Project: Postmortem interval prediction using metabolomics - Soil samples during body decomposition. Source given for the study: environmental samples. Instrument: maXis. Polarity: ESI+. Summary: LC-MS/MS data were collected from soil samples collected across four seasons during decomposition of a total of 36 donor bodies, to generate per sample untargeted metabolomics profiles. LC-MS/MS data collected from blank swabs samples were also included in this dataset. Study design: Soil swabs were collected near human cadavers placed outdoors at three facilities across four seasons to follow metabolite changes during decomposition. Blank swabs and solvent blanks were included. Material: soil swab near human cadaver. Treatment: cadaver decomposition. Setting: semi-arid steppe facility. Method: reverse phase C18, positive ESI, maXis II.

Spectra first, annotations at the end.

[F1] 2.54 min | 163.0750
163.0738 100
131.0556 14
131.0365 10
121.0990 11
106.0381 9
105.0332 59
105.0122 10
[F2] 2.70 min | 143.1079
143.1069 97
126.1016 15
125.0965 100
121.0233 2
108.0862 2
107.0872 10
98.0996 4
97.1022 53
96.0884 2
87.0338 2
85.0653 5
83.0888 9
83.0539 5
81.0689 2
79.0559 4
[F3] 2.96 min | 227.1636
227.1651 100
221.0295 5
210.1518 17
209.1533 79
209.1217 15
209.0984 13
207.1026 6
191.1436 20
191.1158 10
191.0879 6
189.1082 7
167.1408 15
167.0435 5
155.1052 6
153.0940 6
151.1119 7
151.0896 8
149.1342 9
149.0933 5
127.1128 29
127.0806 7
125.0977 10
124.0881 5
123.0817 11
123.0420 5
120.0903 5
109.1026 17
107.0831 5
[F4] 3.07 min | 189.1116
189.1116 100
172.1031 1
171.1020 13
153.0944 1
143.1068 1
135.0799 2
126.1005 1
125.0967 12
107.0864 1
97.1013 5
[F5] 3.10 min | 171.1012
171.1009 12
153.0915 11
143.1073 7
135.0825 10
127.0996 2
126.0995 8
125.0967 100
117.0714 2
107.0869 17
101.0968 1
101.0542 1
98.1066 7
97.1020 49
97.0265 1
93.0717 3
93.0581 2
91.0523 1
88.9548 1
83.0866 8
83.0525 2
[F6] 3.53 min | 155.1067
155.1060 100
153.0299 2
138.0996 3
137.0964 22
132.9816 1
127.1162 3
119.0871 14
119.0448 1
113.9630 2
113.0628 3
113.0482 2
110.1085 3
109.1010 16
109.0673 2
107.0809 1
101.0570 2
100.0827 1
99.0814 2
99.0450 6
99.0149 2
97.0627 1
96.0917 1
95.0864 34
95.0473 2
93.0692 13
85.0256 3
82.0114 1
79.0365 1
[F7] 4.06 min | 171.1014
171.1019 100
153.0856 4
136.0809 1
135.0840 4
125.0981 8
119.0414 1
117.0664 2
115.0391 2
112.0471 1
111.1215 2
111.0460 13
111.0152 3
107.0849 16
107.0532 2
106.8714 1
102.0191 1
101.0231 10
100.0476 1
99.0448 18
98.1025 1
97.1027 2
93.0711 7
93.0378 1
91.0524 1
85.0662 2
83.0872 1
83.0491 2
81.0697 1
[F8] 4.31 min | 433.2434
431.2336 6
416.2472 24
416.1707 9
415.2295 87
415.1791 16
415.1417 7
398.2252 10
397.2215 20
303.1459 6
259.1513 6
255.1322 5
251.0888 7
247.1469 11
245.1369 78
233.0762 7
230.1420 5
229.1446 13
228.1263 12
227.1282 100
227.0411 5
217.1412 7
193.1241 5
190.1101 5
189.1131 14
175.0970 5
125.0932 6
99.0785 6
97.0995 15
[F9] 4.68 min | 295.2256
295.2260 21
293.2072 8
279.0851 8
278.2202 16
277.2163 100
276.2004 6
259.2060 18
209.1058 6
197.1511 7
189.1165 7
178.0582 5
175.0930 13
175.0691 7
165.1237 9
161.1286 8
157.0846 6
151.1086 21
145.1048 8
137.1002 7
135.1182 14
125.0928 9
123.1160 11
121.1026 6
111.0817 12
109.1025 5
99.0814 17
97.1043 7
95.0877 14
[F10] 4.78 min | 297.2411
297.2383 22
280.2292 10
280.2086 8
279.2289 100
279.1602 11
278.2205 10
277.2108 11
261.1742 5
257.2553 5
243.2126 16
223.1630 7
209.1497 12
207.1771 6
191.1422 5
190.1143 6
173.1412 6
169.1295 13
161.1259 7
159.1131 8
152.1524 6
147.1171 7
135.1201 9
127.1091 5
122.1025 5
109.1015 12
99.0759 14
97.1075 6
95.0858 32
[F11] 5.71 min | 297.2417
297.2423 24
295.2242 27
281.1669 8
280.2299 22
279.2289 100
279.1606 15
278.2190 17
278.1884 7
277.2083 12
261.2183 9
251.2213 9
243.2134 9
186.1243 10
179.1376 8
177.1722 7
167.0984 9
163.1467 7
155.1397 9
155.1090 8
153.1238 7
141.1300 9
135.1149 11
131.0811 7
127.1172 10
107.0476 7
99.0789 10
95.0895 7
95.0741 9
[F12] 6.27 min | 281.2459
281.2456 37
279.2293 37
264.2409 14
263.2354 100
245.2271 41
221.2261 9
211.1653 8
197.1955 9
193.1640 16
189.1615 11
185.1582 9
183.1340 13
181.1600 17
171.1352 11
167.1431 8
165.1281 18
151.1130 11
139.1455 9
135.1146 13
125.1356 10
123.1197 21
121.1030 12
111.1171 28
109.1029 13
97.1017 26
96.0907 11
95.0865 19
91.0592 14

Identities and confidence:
F1 (163.0750): C10H11O2+; most likely C10H10O2 as [M+H]+. No structure assigned.
Structure candidates for C10H10O2 [M+H]+, most likely first: Benzoylacetone, CC(=O)CC(=O)c1ccccc1, p=0.41 | Allyl benzoate, C=CCOC(=O)c1ccccc1, p=0.10 | 1-(7-methoxycyclohepta-1,3,4,6-tetraen-1-yl)ethanone, COC1=CC=C=CC=C1C(C)=O, p=0.09 | none of these, p=0.40
Annotated peaks: 105.0332 C7H5O+ | 163.0738 C10H11O2+ (precursor)
F2 (143.1079): C8H15O2+; most likely C8H14O2 as [M+H]+. No structure assigned. (p = 0.98).
Structure candidates for C8H14O2 [M+H]+, most likely first: CCCC1CCCC(=O)O1, p=0.21 | gamma-Octanolactone, CCCCC1CCC(=O)O1, p=0.12 | none of these, p=0.67
Annotated peaks: 85.0653 C5H9O+ | 97.1022 C7H13+ | 107.0872 C8H11+ | 125.0965 C8H13O+ | 143.1069 C8H15O2+ (precursor)
F3 (227.1636): Composition C13H23O3+; not identified further.
Annotated peaks: 109.1026 C8H13+ | 123.0817 C8H11O+ | 125.0977 C8H13O+ | 127.1128 C8H15O+ | 149.1342 C11H17+ | 151.1119 C10H15O+ | 155.1052 C9H15O2+ | 191.1436 C13H19O+ | 209.1533 C13H21O2+ | 227.1651 C13H23O3+ (precursor)
F4 (189.1116): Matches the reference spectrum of Azelaic acid. Formula C9H16O4, ion [M+H]+, structure O=C(O)CCCCCCCC(=O)O. Shorthand FA 9:1;O2.
Annotated peaks: 97.1013 C7H13+ | 107.0864 C8H11+ | 125.0967 C8H13O+ | 135.0799 C9H11O+ | 143.1068 C8H15O2+ | 171.1020 C9H15O3+ | 189.1116 C9H17O4+ (precursor)
F5 (171.1012): Composition C9H15O3+; not identified further.
Annotated peaks: 83.0866 C6H11+ | 97.1020 C7H13+ | 107.0869 C8H11+ | 125.0967 C8H13O+ | 143.1073 C8H15O2+ | 153.0915 C9H13O2+ | 171.1009 C9H15O3+ (precursor)
F6 (155.1067): C9H15O2+; most likely C9H14O2 as [M+H]+. No structure assigned. (p = 0.89).
Structure candidates for C9H14O2 [M+H]+, most likely first: 5-pent-1-enyloxolan-2-one, CCCC=CC1CCC(=O)O1, p=0.14 | 5-(3-methylbut-1-enyl)oxolan-2-one, CC(C)C=CC1CCC(=O)O1, p=0.04 | none of these, p=0.82
Annotated peaks: 93.0692 C7H9+ | 95.0473 C6H7O+ | 95.0864 C7H11+ | 99.0450 C5H7O2+ | 99.0814 C6H11O+ | 109.1010 C8H13+ | 119.0871 C9H11+ | 137.0964 C9H13O+ | 155.1060 C9H15O2+ (precursor)
F7 (171.1014): C9H15O3+; most likely C9H14O3 as [M+H]+. No structure assigned. (p = 0.93).
Annotated peaks: 81.0697 C6H9+ | 83.0491 C5H7O+ | 83.0872 C6H11+ | 85.0662 C5H9O+ | 91.0524 C7H7+ | 93.0711 C7H9+ | 97.1027 C7H13+ | 99.0448 C5H7O2+ | 101.0231 C4H5O3+ | 107.0849 C8H11+ | 115.0391 C5H7O3+ | 171.1019 C9H15O3+ (precursor)
F8 (433.2434): Ion formula probably C21H37O9+.
Annotated peaks: 97.0995 C7H13+ | 175.0970 C8H15O4+ | 189.1131 C9H17O4+ | 193.1241 C12H17O2+ | 217.1412 C11H21O4+ | 227.0411 C6H11O9+ | 227.1282 C12H19O4+ | 229.1446 C12H21O4+ | 245.1369 C12H21O5+ | 259.1513 C13H23O5+ | 303.1459 C14H23O7+ | 397.2215 C21H33O7+ | 415.2295 C21H35O8+
F9 (295.2256): Composition C18H31O3+; not identified further.
Annotated peaks: 99.0814 C6H11O+ | 109.1025 C8H13+ | 111.0817 C7H11O+ | 121.1026 C9H13+ | 123.1160 C9H15+ | 135.1182 C10H15+ | 157.0846 C8H13O3+ | 259.2060 C18H27O+ | 277.2163 C18H29O2+ | 295.2260 C18H31O3+ (precursor)
F10 (297.2411): Composition C18H33O3+; not identified further. (p = 0.98).
Annotated peaks: 95.0858 C7H11+ | 109.1015 C8H13+ | 147.1171 C11H15+ | 243.2126 C18H27+ | 279.2289 C18H31O2+
F11 (297.2417): Composition C18H33O3+; not identified further. (p = 0.92).
Annotated peaks: 99.0789 C6H11O+ | 107.0476 C7H7O+ | 135.1149 C10H15+ | 163.1467 C12H19+ | 243.2134 C18H27+ | 261.2183 C18H29O+ | 279.2289 C18H31O2+ | 297.2423 C18H33O3+ (precursor)
F12 (281.2459): Composition C18H33O2+; not identified further. Likely class: Fatty Acyls. (p = 1.00).
Annotated peaks: 95.0865 C7H11+ | 97.1017 C7H13+ | 109.1029 C8H13+ | 111.1171 C8H15+ | 121.1030 C9H13+ | 151.1130 C10H15O+ | 165.1281 C11H17O+ | 167.1431 C11H19O+ | 181.1600 C12H21O+ | 221.2261 C16H29+ | 245.2271 C18H29+ | 263.2354 C18H31O+ | 281.2456 C18H33O2+ (precursor)
